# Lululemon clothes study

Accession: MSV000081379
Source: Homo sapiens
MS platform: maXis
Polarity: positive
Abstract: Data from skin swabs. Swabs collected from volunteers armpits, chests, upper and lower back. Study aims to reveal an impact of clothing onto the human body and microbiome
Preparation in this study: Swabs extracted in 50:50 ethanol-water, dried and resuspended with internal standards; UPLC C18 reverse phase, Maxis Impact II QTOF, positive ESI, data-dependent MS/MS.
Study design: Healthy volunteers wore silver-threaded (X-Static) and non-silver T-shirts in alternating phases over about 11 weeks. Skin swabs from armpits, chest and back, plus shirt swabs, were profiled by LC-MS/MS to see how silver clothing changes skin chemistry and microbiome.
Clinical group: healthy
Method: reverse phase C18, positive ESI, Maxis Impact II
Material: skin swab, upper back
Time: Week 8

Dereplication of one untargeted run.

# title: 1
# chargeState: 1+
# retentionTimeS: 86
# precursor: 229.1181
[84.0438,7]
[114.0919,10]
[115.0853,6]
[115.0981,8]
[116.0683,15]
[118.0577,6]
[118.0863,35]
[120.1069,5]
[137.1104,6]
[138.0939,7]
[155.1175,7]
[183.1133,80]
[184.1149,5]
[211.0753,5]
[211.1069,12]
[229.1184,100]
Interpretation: Likely formula C10H16N2O4 ([M+H]+, ion C10H17N2O4+). Likely class: Carboxylic acids and derivatives. Estimated probability 0.85.
Possible structures for C10H16N2O4 [M+H]+ (probability): Pyroglutamylvaline, CC(C)C(NC(=O)C1CCC(=O)N1)C(=O)O: 26% | Hydroxyprolyl-Proline, O=C(O)C1CCCN1C(=O)C1CC(O)CN1: 4% | none of these: 70%
Assigned peaks: 84.0438 C4H6NO+ | 114.0919 C6H12NO+ | 115.0853 C5H11N2O+ | 118.0863 C5H12NO2+ | 155.1175 C8H15N2O+ (loss of C2H2O3) | 183.1133 C9H15N2O2+ (loss of CH2O2) | 211.1069 C10H15N2O3+ (loss of H2O) | 229.1184 precursor

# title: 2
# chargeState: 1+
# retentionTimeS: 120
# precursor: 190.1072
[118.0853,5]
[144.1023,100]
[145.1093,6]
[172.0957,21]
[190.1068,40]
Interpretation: The ion is C8H16NO4+. Likely class: Carboxylic acids and derivatives. Estimated probability 1.00.
Assigned peaks: 118.0853 C5H12NO2+ (loss of C3H4O2) | 144.1023 C7H14NO2+ (loss of CH2O2) | 172.0957 C8H14NO3+ (loss of H2O) | 190.1068 precursor

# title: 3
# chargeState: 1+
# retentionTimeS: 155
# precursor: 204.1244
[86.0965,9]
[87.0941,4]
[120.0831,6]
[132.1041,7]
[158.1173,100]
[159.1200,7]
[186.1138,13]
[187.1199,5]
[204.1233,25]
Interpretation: The ion is C9H18NO4+. Likely class: Carboxylic acids and derivatives. Estimated probability 0.92.
Assigned peaks: 86.0965 C5H12N+ | 158.1173 C8H16NO2+ (loss of CH2O2) | 186.1138 C9H16NO3+ (loss of H2O) | 204.1233 precursor

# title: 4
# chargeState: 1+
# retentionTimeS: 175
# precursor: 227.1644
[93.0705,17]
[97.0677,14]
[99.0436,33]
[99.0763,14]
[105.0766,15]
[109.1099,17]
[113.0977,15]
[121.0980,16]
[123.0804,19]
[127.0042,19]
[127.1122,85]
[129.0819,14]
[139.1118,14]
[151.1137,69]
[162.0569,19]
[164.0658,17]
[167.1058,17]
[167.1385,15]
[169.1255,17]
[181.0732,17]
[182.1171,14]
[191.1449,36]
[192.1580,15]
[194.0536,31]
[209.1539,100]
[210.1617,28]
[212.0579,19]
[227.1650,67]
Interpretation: The ion is C13H23O3+. Estimated probability 0.94.
Possible structures for C13H22O3 [M+H]+ (probability): 6,6-dimethyl-2,5,10-undecanetrione, CC(=O)CCCC(C)(C)C(=O)CCC(C)=O: 11% | 2,2,6,6,8-pentamethyl-1,3-dioxaspiro[4.5]decan-7-one, CC1CCC2(COC(C)(C)O2)C(C)(C)C1=O: 3% | Boscialin, CC(=O)C=CC1(O)C(C)CC(O)CC1(C)C: 3% | none of these: 83%
Assigned peaks: 93.0705 C7H9+ | 99.0436 C5H7O2+ | 113.0977 C7H13O+ | 123.0804 C8H11O+ | 127.1122 C8H15O+ | 139.1118 C9H15O+ (loss of C4H8O2) | 151.1137 C10H15O+ (loss of C3H8O2) | 167.1058 C10H15O2+ (loss of C3H8O) | 191.1449 C13H19O+ (loss of 2 H2O) | 209.1539 C13H21O2+ (loss of H2O) | 227.1650 precursor

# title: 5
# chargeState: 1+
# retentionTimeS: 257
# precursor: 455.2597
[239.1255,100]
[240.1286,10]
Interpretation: The ion is C22H40NaO8+. Estimated probability 0.98.

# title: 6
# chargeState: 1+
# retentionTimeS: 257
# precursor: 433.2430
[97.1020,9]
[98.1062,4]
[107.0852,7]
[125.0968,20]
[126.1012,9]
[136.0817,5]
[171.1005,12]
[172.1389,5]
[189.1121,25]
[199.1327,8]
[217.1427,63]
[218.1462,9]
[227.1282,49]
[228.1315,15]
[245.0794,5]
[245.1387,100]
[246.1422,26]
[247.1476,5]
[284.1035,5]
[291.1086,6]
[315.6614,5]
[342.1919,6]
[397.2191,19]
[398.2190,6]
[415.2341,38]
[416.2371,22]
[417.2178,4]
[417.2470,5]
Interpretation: Tentative composition C21H37O9+.
Assigned peaks: 97.1020 C7H13+ | 107.0852 C8H11+ | 125.0968 C8H13O+ | 171.1005 C9H15O3+ | 189.1121 C9H17O4+ | 199.1327 C11H19O3+ | 217.1427 C11H21O4+ | 227.1282 C12H19O4+ | 245.1387 C12H21O5+ | 291.1086 C12H19O8+ | 397.2191 C21H33O7+ (loss of 2 H2O) | 415.2341 C21H35O8+ (loss of H2O)

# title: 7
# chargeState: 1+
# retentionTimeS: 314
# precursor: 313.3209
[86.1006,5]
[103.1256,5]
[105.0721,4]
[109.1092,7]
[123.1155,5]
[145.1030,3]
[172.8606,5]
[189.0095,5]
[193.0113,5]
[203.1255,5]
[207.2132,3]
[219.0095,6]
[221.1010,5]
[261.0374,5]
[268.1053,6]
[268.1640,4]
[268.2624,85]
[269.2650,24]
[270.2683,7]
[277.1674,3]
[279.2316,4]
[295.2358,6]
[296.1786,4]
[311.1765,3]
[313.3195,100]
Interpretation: Likely formula C19H40N2O ([M+H]+, ion C19H41N2O+). Estimated probability 0.91.
Possible structures for C19H40N2O [M+H]+ (probability): N-[3-(dimethylamino)propyl]tetradecanamide, CCCCCCCCCCCCCC(=O)NCCCN(C)C: 20% | none of these: 80%
Assigned peaks: 123.1155 C9H15+ | 268.2624 C17H34NO+ (loss of C2H7N) | 313.3195 precursor

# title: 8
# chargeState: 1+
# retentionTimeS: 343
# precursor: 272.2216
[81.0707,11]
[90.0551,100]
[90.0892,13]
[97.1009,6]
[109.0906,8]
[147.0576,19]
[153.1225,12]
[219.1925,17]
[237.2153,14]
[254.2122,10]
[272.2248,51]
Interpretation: Likely formula C15H29NO3 ([M+H]+, ion C15H30NO3+). Likely class: Carboxylic acids and derivatives. Estimated probability 0.96.
Possible structures for C15H29NO3 [M+H]+ (probability): N-Dodecanoyl-N-methylglycine, CCCCCCCCCCCC(=O)N(C)CC(=O)O: 19% | 2-(dodecanoylamino)propanoic acid, CCCCCCCCCCCC(=O)NC(C)C(=O)O: 7% | none of these: 74%
Assigned peaks: 81.0707 C6H9+ | 90.0551 C3H8NO2+ | 97.1009 C7H13+ | 254.2122 C15H28NO2+ (loss of H2O) | 272.2248 precursor

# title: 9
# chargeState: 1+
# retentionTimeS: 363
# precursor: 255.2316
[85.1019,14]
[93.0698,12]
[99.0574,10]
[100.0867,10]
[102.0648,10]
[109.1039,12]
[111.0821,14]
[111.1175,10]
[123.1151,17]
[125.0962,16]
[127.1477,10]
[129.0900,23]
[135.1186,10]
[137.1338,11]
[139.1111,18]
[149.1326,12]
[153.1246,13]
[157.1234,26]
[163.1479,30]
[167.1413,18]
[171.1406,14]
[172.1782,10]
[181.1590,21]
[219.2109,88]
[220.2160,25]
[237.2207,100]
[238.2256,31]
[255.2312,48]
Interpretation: The ion is C16H31O2+. Estimated probability 1.00.
Assigned peaks: 85.1019 C6H13+ | 93.0698 C7H9+ | 111.0821 C7H11O+ | 111.1175 C8H15+ | 123.1151 C9H15+ | 125.0962 C8H13O+ | 127.1477 C9H19+ | 129.0900 C7H13O2+ | 135.1186 C10H15+ | 137.1338 C10H17+ | 139.1111 C9H15O+ | 157.1234 C9H17O2+ (loss of C7H14) | 167.1413 C11H19O+ (loss of C5H12O) | 181.1590 C12H21O+ (loss of C4H10O) | 219.2109 C16H27+ (loss of 2 H2O) | 237.2207 C16H29O+ (loss of H2O) | 255.2312 precursor

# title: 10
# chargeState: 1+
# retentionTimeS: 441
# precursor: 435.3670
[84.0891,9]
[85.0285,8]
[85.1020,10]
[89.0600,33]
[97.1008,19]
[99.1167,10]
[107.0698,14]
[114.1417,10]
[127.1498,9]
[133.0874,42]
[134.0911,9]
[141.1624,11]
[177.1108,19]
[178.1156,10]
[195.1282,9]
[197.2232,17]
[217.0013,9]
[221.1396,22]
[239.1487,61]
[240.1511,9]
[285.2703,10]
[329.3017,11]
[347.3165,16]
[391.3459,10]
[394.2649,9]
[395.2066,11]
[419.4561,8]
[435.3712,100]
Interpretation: Likely formula C24H50O6 ([M+H]+, ion C24H51O6+). Likely class: Organooxygen compounds. Estimated probability 0.92.
Possible structures for C24H50O6 [M+H]+ (probability): CCCCCCCCCCCCCCOCCOCCOCCOCCOCCO: 47% | none of these: 53%
Assigned peaks: 85.0285 C4H5O2+ | 85.1020 C6H13+ | 97.1008 C7H13+ | 99.1167 C7H15+ | 107.0698 C4H11O3+ | 127.1498 C9H19+ | 141.1624 C10H21+ | 239.1487 C10H23O6+ | 329.3017 C20H41O3+ | 347.3165 C20H43O4+ (loss of C4H8O2) | 391.3459 C22H47O5+ (loss of C2H4O) | 435.3712 precursor

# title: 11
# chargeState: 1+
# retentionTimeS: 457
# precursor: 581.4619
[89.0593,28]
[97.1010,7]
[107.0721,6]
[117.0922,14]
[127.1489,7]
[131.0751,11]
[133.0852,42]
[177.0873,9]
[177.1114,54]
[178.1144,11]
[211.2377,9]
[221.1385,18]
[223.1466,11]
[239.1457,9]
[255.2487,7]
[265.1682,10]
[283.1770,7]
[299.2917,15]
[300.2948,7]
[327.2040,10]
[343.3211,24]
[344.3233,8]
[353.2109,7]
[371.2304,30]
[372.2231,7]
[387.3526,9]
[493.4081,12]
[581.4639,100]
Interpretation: Likely formula C31H64O9 ([M+H]+, ion C31H65O9+). Likely class: Organooxygen compounds. Estimated probability 0.92.
Possible structures for C31H64O9 [M+H]+ (probability): CCCCCCCCCCCCCCCOCCOCCOCCOCCOCCOCCOCCOCCO: 28% | none of these: 72%
Assigned peaks: 97.1010 C7H13+ | 107.0721 C4H11O3+ | 117.0922 C6H13O2+ | 127.1489 C9H19+ | 223.1466 C17H19+ | 239.1457 C17H19O+ | 283.1770 C12H27O7+ | 299.2917 C19H39O2+ | 327.2040 C14H31O8+ | 343.3211 C21H43O3+ | 371.2304 C16H35O9+ | 493.4081 C27H57O7+ (loss of C4H8O2) | 581.4639 precursor
